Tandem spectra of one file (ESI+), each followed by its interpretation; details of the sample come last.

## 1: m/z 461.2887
m/z 85.065 [42] "C5H9O+", 95.085 [16] "C7H11+", 113.060 [35] "C6H9O2+", 123.080 [19] "C8H11O+", 265.158 [29], 267.174 [70] "C19H23O+ loss of C8H18O5", 283.169 [35] "C19H23O2+ loss of C8H18O4", 285.184 [93] "C19H25O2+ loss of C8H16O4", 295.205 [36] "C21H27O+ loss of C6H14O5", 349.215 [21] "C24H29O2+ loss of C3H12O4", 367.226 [31] "C24H31O3+ loss of C3H10O3", 385.237 [28] "C24H33O4+ loss of C3H8O2", 389.247 [30] "C27H33O2+ loss of H8O4", 395.257 [18] "C26H35O3+ loss of CH6O3", 407.257 [68] "C27H35O3+ loss of 3 H2O", 425.268 [93] "C27H37O4+ loss of 2 H2O", 443.278 [87] "C27H39O5+ loss of H2O", 461.291 [100] "precursor"
Interpretation: The ion is C27H41O6+. Estimated probability 1.00. tR 267 s.

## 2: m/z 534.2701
m/z 70.065 [87] "C4H8N+", 120.081 [12] "C8H10N+", 123.080 [6] "C8H11O+", 134.096 [100] "C9H12N+", 191.118 [20] "C11H15N2O+", 205.133 [16] "C12H17N2O+", 217.133 [58] "C13H17N2O+", 219.112 [37] "C12H15N2O2+", 233.128 [22] "C13H17N2O2+", 245.128 [33] "C14H17N2O2+", 290.149 [8] "C15H20N3O3+", 298.154 [12] "C17H20N3O2+", 302.149 [58] "C16H20N3O3+", 325.675 [18], 366.180 [7] "C21H24N3O3+ loss of C8H12N2O2", 373.186 [9] "C19H25N4O4+ loss of C10H11NO", 463.233 [13] "C26H31N4O4+ loss of C3H5NO", 534.270 [33] "precursor"
Interpretation: C29H36N5O5+; most likely C29H35N5O5 as [M+H]+. No structure assigned. Likely class: Carboxylic acids and derivatives. Estimated probability 1.00. tR 267 s.
Structure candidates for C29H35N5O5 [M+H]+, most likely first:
  CC1NC(=O)C(Cc2ccccc2)N(C)C(=O)CNC(=O)C(Cc2ccccc2)NC(=O)C2CCCN2C1=O (in silico), p=0.20
  something else, p=0.80

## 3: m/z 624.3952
m/z 58.065 [24] "C3H8N+", 70.065 [17] "C4H8N+", 157.097 [28] "C7H13N2O2+", 166.122 [14] "C10H16NO+", 175.107 [12] "C7H15N2O3+", 184.133 [9] "C10H18NO2+", 186.112 [8] "C9H16NO3+", 194.117 [100] "C11H16NO2+", 212.128 [18] "C11H18NO3+", 255.170 [10] "C13H23N2O3+", 271.165 [8] "C13H23N2O4+", 283.165 [11] "C14H23N2O4+", 340.222 [6] "C17H30N3O4+", 368.254 [17] "C19H34N3O4+", 453.306 [30] "C23H41N4O5+ loss of C8H13NO3", 481.301 [9] "C24H41N4O6+ loss of C7H13NO2", 539.343 [15] "C27H47N4O7+ loss of C4H7NO", 624.395 [81] "precursor"
Interpretation: C31H54N5O8+; most likely C31H53N5O8 as [M+H]+. No structure assigned. Likely class: Peptidomimetics. Estimated probability 1.00. tR 265 s.

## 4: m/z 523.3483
m/z 58.065 [6] "C3H8N+", 70.065 [23] "C4H8N+", 86.096 [100] "C5H12N+", 100.112 [5] "C6H14N+", 168.102 [41] "C9H14NO2+", 184.133 [48] "C10H18NO2+", 212.128 [89] "C11H18NO3+", 213.131 [4], 269.186 [4], 297.217 [6] "C16H29N2O3+", 325.212 [13] "C17H29N2O4+ loss of C10H18N2O2", 382.269 [6] "C20H36N3O4+ loss of C7H11NO2", 410.262 [6], 438.295 [40] "C23H40N3O5+ loss of C4H7NO", 439.298 [6], 523.348 [40] "precursor"
Interpretation: C27H47N4O6+; most likely C27H46N4O6 as [M+H]+. No structure assigned. Likely class: Peptidomimetics. Estimated probability 0.97. tR 263 s.

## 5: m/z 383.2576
m/z 81.070 [27] "C6H9+", 93.070 [23] "C7H9+", 95.085 [42] "C7H11+", 105.070 [20] "C8H9+", 107.085 [31] "C8H11+", 109.101 [31] "C8H13+", 119.085 [27] "C9H11+", 121.101 [26], 133.101 [22] "C10H13+", 147.117 [23] "C11H15+", 157.101 [27] "C12H13+", 159.117 [24] "C12H15+", 161.132 [30] "C12H17+", 199.148 [32] "C15H19+ loss of C10H16O3", 201.163 [37] "C15H21+ loss of C10H14O3", 213.163 [77] "C16H21+ loss of C9H14O3", 365.247 [46] "C25H33O2+ loss of H2O", 383.257 [100] "precursor"
Interpretation: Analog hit: 9-acetyl-17-hydroxy-10,14-dimethyl-20-oxahexacyclo[11.9.0.0<2,10>.0<4,9>.0<14, 19>.0<19,21>]docosane | CC(=O)C12CCCCC1CC1C3CC4OC45CC(O)CCC5(C)C3CCC12C | [M+H-H2O]+ | delta +13.9793 | +O -H2. (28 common, 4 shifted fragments) Ion formula C25H35O3+. The scaffold is a hypothesis. tR 266 s.

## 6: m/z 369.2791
m/z 79.054 [28] "C6H7+", 81.070 [43] "C6H9+", 93.070 [33] "C7H9+", 95.085 [53] "C7H11+", 105.070 [24] "C8H9+", 107.085 [77] "C8H11+", 109.101 [38] "C8H13+", 119.085 [27] "C9H11+", 121.101 [36], 133.101 [33] "C10H13+", 147.117 [28] "C11H15+", 159.117 [24] "C12H15+", 161.132 [26] "C12H17+", 182.000 [26], 201.164 [24] "C15H21+ loss of C10H16O2", 228.006 [52], 351.268 [36] "C25H35O+ loss of H2O", 369.277 [100] "precursor"
Interpretation: The ion is C25H37O2+. Estimated probability 1.00. tR 270 s.
Structure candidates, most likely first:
  Variecolin, C=C(C)C1CCC2(C)CCC3(C)CC4C(C)CC(=O)C4C(C=O)=CCC3C12 as [M+H]+, p=0.06
  CC1=CCC2(C)C(=O)C3OCC(C)C3C2CC=C(C)C(O)CCC(C)=CCC1 as [M+H-H2O]+, p=0.06
  something else, p=0.88

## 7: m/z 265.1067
m/z 83.049 [26] "C5H7O+ loss of C9H10O4", 131.085 [5] "C10H11+ loss of C4H6O5", 135.044 [10] "C8H7O2+ loss of C6H10O3", 139.039 [100] "C7H7O3+ loss of C7H10O2", 140.042 [4], 143.085 [3], 159.080 [8] "C11H11O+ loss of C3H6O4", 163.111 [4], 177.091 [6] "C11H13O2+ loss of C3H4O3", 187.075 [3], 188.083 [6], 191.106 [12] "C12H15O2+ loss of C2H2O3", 203.106 [93] "C13H15O2+ loss of CH2O3", 204.110 [7], 219.101 [11] "C13H15O3+ loss of CH2O2", 247.096 [42] "C14H15O4+ loss of H2O", 248.100 [3], 265.107 [75] "precursor"
Interpretation: The ion is C14H17O5+. Estimated probability 1.00. tR 264 s.

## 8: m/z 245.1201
m/z 67.054 [11] "C5H7+ loss of C7H14O3S", 69.070 [10] "C5H9+ loss of C7H12O3S", 79.054 [19] "C6H7+ loss of C6H14O3S", 81.070 [14] "C6H9+ loss of C6H12O3S", 93.070 [20] "C7H9+ loss of C5H12O3S", 97.011 [32] "C5H5S+ loss of C7H16O3", 105.070 [10] "C8H9+ loss of C4H12O3S", 107.085 [15] "C8H11+ loss of C4H10O3S", 111.026 [26] "C6H7S+ loss of C6H14O3", 133.101 [18] "C10H13+ loss of C2H8O3S", 135.117 [15] "C10H15+ loss of C2H6O3S", 147.117 [11] "C11H15+ loss of CH6O3S", 149.132 [32] "C11H17+ loss of CH4O3S", 167.089 [21] "C10H15S+ loss of C2H6O3", 181.104 [81] "C11H17S+ loss of CH2O2 + H2O", 199.115 [23] "C11H19OS+ loss of CH2O2", 227.110 [100] "C12H19O2S+ loss of H2O", 245.120 [87] "precursor"
Interpretation: The ion is best explained as C12H21O3S+. tR 265 s.

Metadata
Source: Alternaria
Mass spectrometer: Q Exactive
Time: 3 weeks
Material: fungal culture extract
Extract: ethyl acetate
Method: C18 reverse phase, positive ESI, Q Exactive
Project: Chemical and Genetic Fungal Diversity
